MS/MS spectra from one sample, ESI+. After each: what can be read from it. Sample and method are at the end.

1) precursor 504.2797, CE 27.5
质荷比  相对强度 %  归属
67.055  51  C5H7+
69.070  29  C5H9+
81.034  27  C5H5O+
81.070  71  C6H9+
85.029  38  C4H5O2+
91.054  28  C7H7+
93.071  72  C7H9+
95.086  48  C7H11+
105.070  58  C8H9+
107.086  41  C8H11+
109.102  100  C8H13+
119.085  45  C9H11+
121.101  36  C9H13+
133.101  31  C10H13+
135.117  32  C10H15+
147.044  29  C9H7O2+
147.116  42  C11H15+
203.179  60  C15H23+
Interpretation: C24H42NO10+; most likely C24H38O10 as [M+NH4]+. No structure assigned. (p = 0.96).

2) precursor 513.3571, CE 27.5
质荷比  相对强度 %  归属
55.055  8  C4H7+
67.055  43  C5H7+
79.055  31  C6H7+
81.071  26  C6H9+
91.055  91  C7H7+
93.070  31  C7H9+
95.086  17  C7H11+
105.070  47  C8H9+
107.086  13  C8H11+
117.070  8  C9H9+
119.086  10  C9H11+
121.101  10  C9H13+
131.086  9  C10H11+
133.101  100  C10H13+
135.117  11  C10H15+
143.085  9  C11H11+
161.096  18  C11H13O+
513.357  74  precursor
Interpretation: Composition C32H49O5+; not identified further. (p = 0.99).

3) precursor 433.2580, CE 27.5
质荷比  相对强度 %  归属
67.055  52  C5H7+
69.071  12  C5H9+
79.055  26  C6H7+
81.070  59  C6H9+
91.055  11  C7H7+
93.070  35  C7H9+
95.086  47  C7H11+
98.985  55
107.086  15  C8H11+
109.101  21  C8H13+
121.101  28  C9H13+
135.044  21  C8H7O2+
135.117  34  C10H15+
145.028  16  C9H5O2+
163.039  100  C9H7O3+
181.049  20  C9H9O4+
261.221  34  C18H29O+
335.257  51  C21H35O3+ (loss of C4H2O3)
Interpretation: Composition C25H37O6+; not identified further. (p = 0.97).

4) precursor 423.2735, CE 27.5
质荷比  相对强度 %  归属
55.055  14  C4H7+
67.055  100  C5H7+
69.071  10  C5H9+
79.055  19  C6H7+
81.070  48  C6H9+
83.086  12  C6H11+
91.055  15  C7H7+
93.070  26  C7H9+
95.086  14  C7H11+
107.086  16  C8H11+
109.101  62  C8H13+
119.086  7  C9H11+
121.101  7  C9H13+
149.132  13  C11H17+
173.117  20  C9H17O3+
179.143  8  C12H19O+
195.138  9  C12H19O2+
423.270  40  precursor
Interpretation: Composition C24H39O6+; not identified further. (p = 0.99).

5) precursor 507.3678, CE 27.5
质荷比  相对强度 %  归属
55.055  28  C4H7+
67.055  100  C5H7+
79.055  31  C6H7+
81.070  70  C6H9+
83.086  19  C6H11+
91.055  20  C7H7+
93.070  36  C7H9+
95.086  44  C7H11+
107.086  23  C8H11+
109.101  61  C8H13+
119.086  19  C9H11+
121.101  20  C9H13+
173.117  19  C9H17O3+
229.143  33  C12H21O4+
261.221  22  C18H29O+
335.258  24  C21H35O3+
489.357  41  C30H49O5+ (loss of H2O)
507.366  28  precursor
Interpretation: Composition C30H51O6+; not identified further. (p = 0.99).

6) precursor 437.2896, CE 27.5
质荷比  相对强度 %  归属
55.055  26  C4H7+
57.071  12  C4H9+
67.055  62  C5H7+
69.071  24  C5H9+
79.055  18  C6H7+
81.071  100  C6H9+
83.086  24  C6H11+
85.065  19  C5H9O+
91.054  14  C7H7+
93.070  26  C7H9+
95.086  44  C7H11+
105.070  11  C8H9+
107.086  19  C8H11+
109.101  25  C8H13+
123.117  13  C9H15+
133.101  12  C10H13+
163.039  76  C9H7O3+
437.295  24  precursor
Interpretation: C25H41O6+; most likely C25H40O6 as [M+H]+. No structure assigned. Likely class: Fatty Acyls. (p = 0.96).

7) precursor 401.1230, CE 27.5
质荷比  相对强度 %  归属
137.023  4  C7H5O3+
179.034  5  C9H7O4+
193.013  5  C9H5O5+
195.028  9  C9H7O5+
197.044  3
211.024  8  C9H7O6+
300.062  2
313.070  26  C17H13O6+ (loss of C4H8O2)
314.075  2
325.070  20  C18H13O6+ (loss of C3H8O2)
327.050  35  C17H11O7+ (loss of C4H10O)
329.065  100  C17H13O7+ (loss of C4H8O)
330.070  5
337.107  2
355.117  14  C20H19O6+ (loss of CH2O2)
365.101  5  C21H17O6+ (loss of 2 H2O)
383.111  39  C21H19O7+ (loss of H2O)
401.123  45  precursor
Interpretation: Composition C21H21O8+; not identified further. (p = 1.00).

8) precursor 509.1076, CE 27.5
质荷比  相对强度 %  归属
79.055  2
81.070  1
136.052  2
153.018  7  C7H5O4+
203.034  1
216.042  47  C12H8O4+•
244.036  4
259.060  6  C14H11O5+
272.031  8
274.047  2
287.055  86  C15H11O6+
299.055  4  C16H11O6+
302.042  4
315.050  10  C16H11O7+
317.065  3
327.050  6  C17H11O7+
465.118  4  C25H21O9+ (loss of CO2)
509.107  100  precursor
Interpretation: Composition C26H21O11+; not identified further. (p = 1.00).

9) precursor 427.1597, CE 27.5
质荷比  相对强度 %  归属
69.034  5  C4H5O+
69.071  32  C5H9+
79.055  5  C6H7+
81.034  4
85.029  10  C4H5O2+
97.029  4  C5H5O2+
107.049  13  C7H7O+
135.044  14  C8H7O2+
163.039  75  C9H7O3+
177.054  5  C10H9O3+
179.034  14  C9H7O4+
191.033  21  C10H7O4+
191.107  4  C12H15O2+
209.044  42  C10H9O5+
219.101  13  C13H15O3+
247.096  29  C14H15O4+
265.107  100  C14H17O5+
313.070  4
Interpretation: C20H27O10+; most likely C20H26O10 as [M+H]+. No structure assigned. (p = 0.91).

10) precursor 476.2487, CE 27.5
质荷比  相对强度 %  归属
57.034  22  C3H5O+
61.029  14  C2H5O2+
69.034  33  C4H5O+
73.029  100  C3H5O2+
85.029  83  C4H5O2+
97.029  56  C5H5O2+
105.070  37  C8H9+
107.086  17  C8H11+
115.039  31  C5H7O3+
119.086  22  C9H11+
127.039  27  C6H7O3+
133.049  35  C5H9O4+
133.101  27  C10H13+
135.117  15  C10H15+
145.049  41  C6H9O4+
165.091  36  C10H13O2+
175.148  35  C13H19+
301.070  60
Interpretation: C22H38NO10+; most likely C22H34O10 as [M+NH4]+. No structure assigned. (p = 0.93).

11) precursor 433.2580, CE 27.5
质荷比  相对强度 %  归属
55.055  5  C4H7+
67.055  29  C5H7+
79.055  14  C6H7+
81.070  23  C6H9+
89.039  8  C7H5+
91.055  5  C7H7+
93.070  12  C7H9+
95.086  26  C7H11+
107.086  9  C8H11+
109.101  9  C8H13+
117.034  8  C8H5O+
121.101  17  C9H13+
135.044  19  C8H7O2+
135.117  23  C10H15+
145.028  19  C9H5O2+
163.039  100  C9H7O3+
181.050  28  C9H9O4+
235.205  6
Interpretation: Composition C25H37O6+; not identified further. (p = 0.97).

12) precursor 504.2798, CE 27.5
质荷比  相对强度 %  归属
69.034  38  C4H5O+
81.034  36  C5H5O+
81.070  69  C6H9+
85.029  59  C4H5O2+
91.054  30  C7H7+
93.070  67  C7H9+
95.086  79  C7H11+
105.070  84  C8H9+
107.086  76  C8H11+
109.029  27  C6H5O2+
109.101  58  C8H13+
119.086  53  C9H11+
121.102  34  C9H13+
127.039  49  C6H7O3+
133.102  38  C10H13+
147.117  54  C11H15+
161.132  29  C12H17+
203.179  100  C15H23+
Interpretation: C24H42NO10+; most likely C24H38O10 as [M+NH4]+. No structure assigned. (p = 0.97).

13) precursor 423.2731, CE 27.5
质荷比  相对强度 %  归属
55.055  18  C4H7+
67.055  100  C5H7+
69.071  14  C5H9+
79.055  27  C6H7+
81.034  14  C5H5O+
81.070  51  C6H9+
83.086  11  C6H11+
91.055  26  C7H7+
93.070  33  C7H9+
95.086  24  C7H11+
105.070  11  C8H9+
107.086  20  C8H11+
109.101  49  C8H13+
119.086  15  C9H11+
121.101  14  C9H13+
131.086  10  C10H11+
149.132  13  C11H17+
173.117  13  C9H17O3+
Interpretation: Composition C24H39O6+; not identified further. (p = 0.99).

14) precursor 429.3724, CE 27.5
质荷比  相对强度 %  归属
57.071  20  C4H9+
67.055  6  C5H7+
71.086  13  C5H11+
81.070  10  C6H9+
85.102  7  C6H13+
95.086  8  C7H11+
107.086  7  C8H11+
109.101  7  C8H13+
135.081  6  C9H11O+
137.096  9  C9H13O+
149.096  16  C10H13O+
163.112  20  C11H15O+
165.091  100  C10H13O2+
177.091  12  C11H13O2+
191.106  12  C12H15O2+
205.122  10  C13H17O2+
219.138  7  C14H19O2+
429.373  43  precursor
Interpretation: Composition C29H49O2+; not identified further. Likely class: Prenol lipids. (p = 0.99).

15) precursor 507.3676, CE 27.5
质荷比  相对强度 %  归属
55.055  28  C4H7+
57.071  17  C4H9+
67.055  100  C5H7+
69.071  21  C5H9+
79.055  38  C6H7+
81.070  76  C6H9+
83.086  21  C6H11+
91.055  22  C7H7+
93.070  41  C7H9+
95.086  55  C7H11+
97.102  18  C7H13+
105.070  17  C8H9+
107.086  29  C8H11+
109.101  45  C8H13+
229.143  21  C12H21O4+
261.221  18  C18H29O+
335.257  17
489.357  30  C30H49O5+ (loss of H2O)
Interpretation: Composition C30H51O6+; not identified further. (p = 0.99).

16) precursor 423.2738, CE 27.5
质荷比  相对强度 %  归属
55.055  24  C4H7+
67.055  100  C5H7+
69.071  22  C5H9+
79.055  33  C6H7+
81.071  80  C6H9+
83.086  19  C6H11+
91.055  27  C7H7+
93.070  47  C7H9+
95.086  39  C7H11+
105.070  22  C8H9+
107.086  31  C8H11+
109.102  59  C8H13+
119.086  17  C9H11+
121.101  19  C9H13+
133.101  17  C10H13+
149.132  17  C11H17+
159.117  18  C12H15+
179.143  19  C12H19O+
Interpretation: Composition C24H39O6+; not identified further. (p = 0.99).

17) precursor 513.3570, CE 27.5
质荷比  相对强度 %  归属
55.055  10  C4H7+
67.055  41  C5H7+
79.055  30  C6H7+
81.070  28  C6H9+
91.055  97  C7H7+
93.070  29  C7H9+
95.086  18  C7H11+
105.070  45  C8H9+
107.086  17  C8H11+
119.086  13  C9H11+
121.101  12  C9H13+
131.085  12  C10H11+
133.101  100  C10H13+
135.117  14  C10H15+
143.085  10  C11H11+
161.096  15  C11H13O+
421.310  10  C29H41O2+ (loss of C3H8O3)
513.357  88  precursor
Interpretation: Composition C32H49O5+; not identified further. (p = 0.99).

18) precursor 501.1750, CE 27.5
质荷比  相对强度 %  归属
119.049  7  C8H7O+
121.029  8  C7H5O2+
195.029  13  C9H7O5+
203.034  6  C11H7O4+
295.060  100  C17H11O5+
296.066  7
321.076  10  C19H13O5+
325.070  43  C18H13O6+
335.091  10  C20H15O5+
349.070  19
379.081  11
381.133  9  C22H21O6+
391.081  15
409.091  26
427.102  35  C22H19O9+ (loss of C4H10O)
445.114  5  C22H21O10+ (loss of C4H8)
483.164  8  C26H27O9+ (loss of H2O)
501.175  11  precursor
Interpretation: C26H29O10+; most likely C26H28O10 as [M+H]+. No structure assigned. (p = 0.94).

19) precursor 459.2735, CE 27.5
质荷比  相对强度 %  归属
55.055  51  C4H7+
67.055  40  C5H7+
79.055  45  C6H7+
81.071  34  C6H9+
83.086  24  C6H11+
91.055  40  C7H7+
97.102  46  C7H13+
105.070  30  C8H9+
117.070  51  C9H9+
125.096  41  C8H13O+
129.070  27  C10H9+
131.086  36  C10H11+
189.112  26  C9H17O4+
215.143  100  C15H19O+
227.127  35  C12H19O4+
367.227  37  C24H31O3+ (loss of C3H8O3)
441.264  62  C27H37O5+ (loss of H2O)
459.274  74  precursor
Interpretation: Composition C27H39O6+; not identified further. (p = 0.95).

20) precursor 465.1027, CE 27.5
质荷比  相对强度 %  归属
111.008  1
121.029  1
137.023  4  C7H5O3+
153.018  6  C7H5O4+
165.018  2
183.029  1
201.054  3
229.049  6  C13H9O4+
257.044  4
274.047  1
285.039  2
303.049  100  C15H11O7+
304.053  2
Interpretation: Composition C21H21O12+; not identified further. Likely class: Flavonoids. (p = 1.00).

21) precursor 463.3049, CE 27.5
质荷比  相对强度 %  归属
55.055  36  C4H7+
67.055  84  C5H7+
79.055  71  C6H7+
81.071  91  C6H9+
91.055  100  C7H7+
93.070  73  C7H9+
95.086  48  C7H11+
105.070  86  C8H9+
117.070  42  C9H9+
119.086  60  C9H11+
131.085  69  C10H11+
145.101  49  C11H13+
287.054  42
353.247  57  C24H33O2+
371.258  62  C24H35O3+ (loss of C3H8O3)
389.268  65  C24H37O4+ (loss of C3H6O2)
445.294  85  C27H41O5+ (loss of H2O)
463.305  56  precursor
Interpretation: Composition C27H43O6+; not identified further. (p = 0.93).

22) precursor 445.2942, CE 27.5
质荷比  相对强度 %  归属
55.055  19  C4H7+
67.055  52  C5H7+
79.055  40  C6H7+
81.070  50  C6H9+
91.054  56  C7H7+
93.070  42  C7H9+
95.086  30  C7H11+
105.070  54  C8H9+
107.086  23  C8H11+
117.070  28  C9H9+
119.086  32  C9H11+
129.070  20  C10H9+
131.085  48  C10H11+
133.101  20  C10H13+
145.101  27  C11H13+
353.247  21  C24H33O2+ (loss of C3H8O3)
371.257  21  C24H35O3+ (loss of C3H6O2)
445.294  100  precursor
Interpretation: Composition C27H41O5+; not identified further. (p = 0.99).

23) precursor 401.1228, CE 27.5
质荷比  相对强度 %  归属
137.023  3
179.034  5  C9H7O4+
193.013  5  C9H5O5+
195.029  8  C9H7O5+
197.044  2
211.023  8  C9H7O6+
301.070  2
313.070  24  C17H13O6+ (loss of C4H8O2)
314.075  2
325.070  18  C18H13O6+ (loss of C3H8O2)
327.050  32  C17H11O7+ (loss of C4H10O)
329.065  100  C17H13O7+ (loss of C4H8O)
330.068  4
355.117  11  C20H19O6+ (loss of CH2O2)
365.102  4
383.112  37  C21H19O7+ (loss of H2O)
384.116  2
401.122  35  precursor
Interpretation: Composition C21H21O8+; not identified further. (p = 1.00).

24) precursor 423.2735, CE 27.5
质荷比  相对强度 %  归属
55.055  23  C4H7+
67.055  100  C5H7+
69.034  25  C4H5O+
79.055  64  C6H7+
81.034  23  C5H5O+
81.070  88  C6H9+
91.055  43  C7H7+
93.070  78  C7H9+
95.086  56  C7H11+
97.029  58  C5H5O2+
99.044  28  C5H7O2+
105.070  27  C8H9+
107.086  37  C8H11+
109.101  46  C8H13+
119.086  29  C9H11+
121.101  36  C9H13+
127.039  33  C6H7O3+
261.221  29  C18H29O+
Interpretation: Composition C24H39O6+; not identified further. (p = 0.99).

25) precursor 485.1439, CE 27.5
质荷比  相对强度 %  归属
65.039  2
85.029  1
89.039  6
91.055  14  C7H7+
105.070  1
117.034  15
119.049  27  C8H7O+
123.044  4  C7H7O2+
135.044  1
145.028  39
147.044  100  C9H7O2+
149.059  5  C9H9O2+
177.054  87  C10H9O3+
178.058  1
186.055  1
237.054  2
265.050  3
375.085  5
Interpretation: Level 3: related to the [M+H-H2O]+ ion of 1-O-Cinnamoyl-6-O-p-coumaroyl-b-D-glucopyranose, O=C(C=Cc1ccc(O)cc1)OCC1OC(OC(=O)C=Cc2ccccc2)C(O)C(O)C1O, with +CH2O2 (+46.0055 Da). 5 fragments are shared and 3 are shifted. That gives C25H25O10+. The link is tentative. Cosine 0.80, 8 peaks.

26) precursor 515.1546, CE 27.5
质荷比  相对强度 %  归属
67.019  2
81.034  2
89.039  7  C7H5+
109.029  5  C6H5O2+
117.034  20  C8H5O+
127.039  4  C6H7O3+
134.036  1
135.044  1
145.028  50  C9H5O2+
149.060  7  C9H9O2+
177.055  100  C10H9O3+
178.057  1
186.055  1
285.075  2
303.086  8  C16H15O6+
Interpretation: Tentative composition C26H27O11+. Likely class: Cinnamic acids and derivatives. (p = 0.90).

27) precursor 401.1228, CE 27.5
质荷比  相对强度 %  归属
59.050  3
67.055  2
137.023  4
167.070  3
179.034  8  C9H7O4+
197.044  4
300.062  3
313.070  36  C17H13O6+ (loss of C4H8O2)
314.075  3
325.071  9  C18H13O6+ (loss of C3H8O2)
341.102  38  C19H17O6+ (loss of C2H4O2)
342.105  3
353.102  6  C20H17O6+ (loss of CH4O2)
355.118  7  C20H19O6+ (loss of CH2O2)
365.102  12  C21H17O6+ (loss of 2 H2O)
383.112  100  C21H19O7+ (loss of H2O)
384.115  5
401.123  5  precursor
Interpretation: C21H21O8+; most likely C21H20O8 as [M+H]+. No structure assigned. (p = 0.96).

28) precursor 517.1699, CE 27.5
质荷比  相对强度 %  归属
135.044  8  C8H7O2+
137.023  9  C7H5O3+
177.018  5  C9H5O4+
195.029  16  C9H7O5+
203.034  7  C11H7O4+
311.055  100  C17H11O6+
337.070  11  C19H13O6+
341.065  48  C18H13O7+
351.086  11  C20H15O6+
365.065  20
395.076  12
397.128  10  C22H21O7+
407.076  15
425.086  26
443.097  40  C22H19O10+ (loss of C4H10O)
461.107  5  C22H21O11+ (loss of C4H8)
499.159  8  C26H27O10+ (loss of H2O)
517.170  15  precursor
Interpretation: C26H29O11+; most likely C26H28O11 as [M+H]+. No structure assigned. (p = 0.95).

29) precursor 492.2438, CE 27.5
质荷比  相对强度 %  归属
55.055  22  C4H7+
83.050  23  C5H7O+
83.086  18  C6H11+
85.029  14  C4H5O2+
107.086  13  C8H11+
109.101  12  C8H13+
133.101  15  C10H13+
151.112  22  C10H15O+
167.143  32  C11H19O+
209.154  100  C13H21O2+
302.041  9
315.050  10
317.065  29
331.081  17
343.081  11
373.091  18
457.112  9
475.123  17
Interpretation: C22H38NO11+; most likely C22H34O11 as [M+NH4]+. No structure assigned. (p = 0.99).

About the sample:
Organism listed for the study: Cyperus rotundus
Acquired on: Q Exactive
Title: Reference metabolome of Cyperus rotundus, several tissues, redundant spectra removed
